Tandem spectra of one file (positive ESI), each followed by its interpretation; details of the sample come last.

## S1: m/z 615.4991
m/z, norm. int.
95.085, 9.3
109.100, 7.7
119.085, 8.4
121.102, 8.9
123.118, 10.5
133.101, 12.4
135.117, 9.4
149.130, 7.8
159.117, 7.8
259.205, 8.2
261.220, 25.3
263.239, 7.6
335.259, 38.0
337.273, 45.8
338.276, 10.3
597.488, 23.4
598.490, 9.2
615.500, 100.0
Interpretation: Ion formula probably C39H67O5+. It comes off at 597 s.
Assigned peaks: 95.085 C7H11+ | 109.100 C8H13+ | 119.085 C9H11+ | 121.102 C9H13+ | 133.101 C10H13+ | 135.117 C10H15+ | 159.117 C12H15+ | 259.205 C18H27O+ | 261.220 C18H29O+ | 337.273 C21H37O3+ | 597.488 C39H65O4+ loss of H2O | 615.500 C39H67O5+ (precursor)

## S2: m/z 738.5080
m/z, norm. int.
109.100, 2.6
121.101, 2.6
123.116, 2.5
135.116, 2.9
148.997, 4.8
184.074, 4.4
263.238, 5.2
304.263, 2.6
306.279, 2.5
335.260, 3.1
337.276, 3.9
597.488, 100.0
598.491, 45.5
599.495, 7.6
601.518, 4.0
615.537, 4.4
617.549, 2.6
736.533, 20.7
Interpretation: phosphatidylethanolamine; PE 36:5; C41H72NO8P; [M+H]+. It comes off at 605 s.
Assigned peaks: 263.238 C18H31O+ | 597.488 C39H65O4+ | 615.537 C40H71O4+

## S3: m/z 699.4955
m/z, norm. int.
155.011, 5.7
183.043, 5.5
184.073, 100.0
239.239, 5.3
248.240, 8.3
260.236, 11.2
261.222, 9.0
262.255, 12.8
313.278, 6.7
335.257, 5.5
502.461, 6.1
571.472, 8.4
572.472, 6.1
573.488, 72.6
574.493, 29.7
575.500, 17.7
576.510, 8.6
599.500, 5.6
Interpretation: Not annotated. It comes off at 586 s.

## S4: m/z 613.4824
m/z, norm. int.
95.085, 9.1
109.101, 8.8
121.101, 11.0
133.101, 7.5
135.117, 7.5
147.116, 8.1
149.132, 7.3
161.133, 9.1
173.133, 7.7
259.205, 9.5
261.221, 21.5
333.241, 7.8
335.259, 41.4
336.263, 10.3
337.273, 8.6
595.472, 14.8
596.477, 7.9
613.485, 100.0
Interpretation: C39H65O5+; most likely C39H64O5 as [M+H]+. No structure assigned. Likely class: Glycerolipids. It comes off at 610 s.
Assigned peaks: 95.085 C7H11+ | 109.101 C8H13+ | 121.101 C9H13+ | 133.101 C10H13+ | 135.117 C10H15+ | 147.116 C11H15+ | 149.132 C11H17+ | 161.133 C12H17+ | 173.133 C13H17+ | 259.205 C18H27O+ | 261.221 C18H29O+ | 333.241 C21H33O3+ | 335.259 C21H35O3+ | 337.273 C21H37O3+ | 595.472 C39H63O4+ loss of H2O | 596.477 C39H64O4+• | 613.485 C39H65O5+ (precursor)

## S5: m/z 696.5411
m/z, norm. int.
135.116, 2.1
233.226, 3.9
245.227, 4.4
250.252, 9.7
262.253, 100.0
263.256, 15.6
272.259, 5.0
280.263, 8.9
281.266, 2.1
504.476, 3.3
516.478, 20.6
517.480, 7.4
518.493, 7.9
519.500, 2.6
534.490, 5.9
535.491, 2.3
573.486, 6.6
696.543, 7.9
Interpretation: Composition C40H74NO8+; not identified further. Likely class: Sphingolipids. It comes off at 598 s.
Assigned peaks: 245.227 C18H29+ | 250.252 C17H32N+ | 262.253 C18H32N+ | 272.259 C16H34NO2+ | 280.263 C18H34NO+ | 516.478 C34H62NO2+ | 518.493 C34H64NO2+ | 534.490 C34H64NO3+ | 573.486 C37H65O4+ | 696.543 C40H74NO8+ (precursor)

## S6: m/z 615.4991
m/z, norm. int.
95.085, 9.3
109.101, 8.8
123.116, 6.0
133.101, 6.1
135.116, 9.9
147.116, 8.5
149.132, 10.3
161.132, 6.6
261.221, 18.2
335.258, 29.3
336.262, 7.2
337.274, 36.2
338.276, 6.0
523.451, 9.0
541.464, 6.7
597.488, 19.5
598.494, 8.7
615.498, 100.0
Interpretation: Ion formula probably C39H67O5+. It comes off at 630 s.
Assigned peaks: 95.085 C7H11+ | 109.101 C8H13+ | 133.101 C10H13+ | 135.116 C10H15+ | 147.116 C11H15+ | 149.132 C11H17+ | 161.132 C12H17+ | 261.221 C18H29O+ | 335.258 C21H35O3+ | 337.274 C21H37O3+ | 523.451 C36H59O2+ loss of C3H8O3 | 597.488 C39H65O4+ loss of H2O | 615.498 C39H67O5+ (precursor)

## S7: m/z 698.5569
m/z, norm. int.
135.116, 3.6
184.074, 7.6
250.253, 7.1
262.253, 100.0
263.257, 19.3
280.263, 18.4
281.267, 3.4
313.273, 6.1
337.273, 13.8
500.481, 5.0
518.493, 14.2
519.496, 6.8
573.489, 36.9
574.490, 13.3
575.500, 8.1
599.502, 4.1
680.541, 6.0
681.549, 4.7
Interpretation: C40H76NO8+; most likely C40H75NO8 as [M+H]+. No structure assigned. Likely class: Sphingolipids. It comes off at 608 s.
Assigned peaks: 250.253 C17H32N+ | 262.253 C18H32N+ | 280.263 C18H34NO+ | 313.273 C19H37O3+ | 337.273 C21H37O3+ | 500.481 C34H62NO+ | 518.493 C34H64NO2+ | 573.489 C37H65O4+ | 599.502 C39H67O4+ loss of CH9NO4

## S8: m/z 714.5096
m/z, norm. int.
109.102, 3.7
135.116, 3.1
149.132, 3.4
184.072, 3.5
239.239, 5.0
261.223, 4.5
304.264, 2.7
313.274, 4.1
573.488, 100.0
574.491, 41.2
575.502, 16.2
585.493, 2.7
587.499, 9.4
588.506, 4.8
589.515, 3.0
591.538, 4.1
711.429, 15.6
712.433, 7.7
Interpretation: Lipid: PE 34:3 (C39H72NO8P, [M+H]+). It comes off at 650 s.
Assigned peaks: 313.274 C19H37O3+ | 573.488 C37H65O4+ | 575.502 C37H67O4+

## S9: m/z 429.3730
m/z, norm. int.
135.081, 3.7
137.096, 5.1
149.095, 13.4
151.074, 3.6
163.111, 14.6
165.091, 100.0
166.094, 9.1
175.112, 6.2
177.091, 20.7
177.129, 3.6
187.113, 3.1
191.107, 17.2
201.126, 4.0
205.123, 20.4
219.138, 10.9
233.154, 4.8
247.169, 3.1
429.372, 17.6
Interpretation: Composition C29H49O2+; not identified further. Likely class: Prenol lipids. It comes off at 643 s.
Assigned peaks: 137.096 C9H13O+ | 149.095 C10H13O+ | 163.111 C11H15O+ | 165.091 C10H13O2+ | 175.112 C12H15O+ | 177.091 C11H13O2+ | 191.107 C12H15O2+ | 205.123 C13H17O2+ | 219.138 C14H19O2+ | 233.154 C15H21O2+ | 429.372 C29H49O2+ (precursor)

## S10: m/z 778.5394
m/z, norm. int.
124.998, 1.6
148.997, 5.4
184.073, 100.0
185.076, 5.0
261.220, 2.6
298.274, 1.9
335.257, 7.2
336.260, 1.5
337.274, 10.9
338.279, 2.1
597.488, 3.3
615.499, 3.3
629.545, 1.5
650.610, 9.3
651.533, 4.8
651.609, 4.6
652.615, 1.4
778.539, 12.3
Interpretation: Level 3: PC 36:6 | C44H76NO8P | [M+H]+. It comes off at 596 s.
Assigned peaks: 184.073 C5H15NO4P+ | 335.257 C21H35O3+ | 337.274 C21H37O3+ | 651.533 C43H71O4+ | 778.539 C44H77NO8P+ (precursor)

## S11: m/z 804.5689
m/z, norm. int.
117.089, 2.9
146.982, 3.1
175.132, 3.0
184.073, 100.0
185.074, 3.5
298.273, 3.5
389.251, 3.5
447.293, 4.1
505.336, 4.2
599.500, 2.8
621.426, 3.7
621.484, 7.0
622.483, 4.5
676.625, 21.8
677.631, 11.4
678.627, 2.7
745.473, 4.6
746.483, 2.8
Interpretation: No annotation. It comes off at 622 s.

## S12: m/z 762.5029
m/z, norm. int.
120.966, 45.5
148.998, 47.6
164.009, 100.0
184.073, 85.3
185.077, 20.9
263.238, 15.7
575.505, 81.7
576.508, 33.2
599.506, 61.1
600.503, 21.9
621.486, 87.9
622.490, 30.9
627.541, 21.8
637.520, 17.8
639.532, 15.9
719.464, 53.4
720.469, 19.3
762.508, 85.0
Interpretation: Composition C41H74NNaO8P+; not identified further. Likely class: Glycerophospholipids. It comes off at 654 s.
Assigned peaks: 148.998 C2H7NaO4P+ | 164.009 C2H8NNaO4P+ | 637.520 C38H72NO4P+• | 639.532 C40H72NaO4+ | 719.464 C39H69NaO8P+ loss of C2H5N | 762.508 C41H74NNaO8P+ (precursor)

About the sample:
Source given for the study: food metagenome
Instrument: maXis
Preparation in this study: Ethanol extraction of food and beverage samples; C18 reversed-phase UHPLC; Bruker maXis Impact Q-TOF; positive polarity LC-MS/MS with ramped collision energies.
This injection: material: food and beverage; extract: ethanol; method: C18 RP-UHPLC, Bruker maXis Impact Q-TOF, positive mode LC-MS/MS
Data set: Global Foodomics dataset 3500
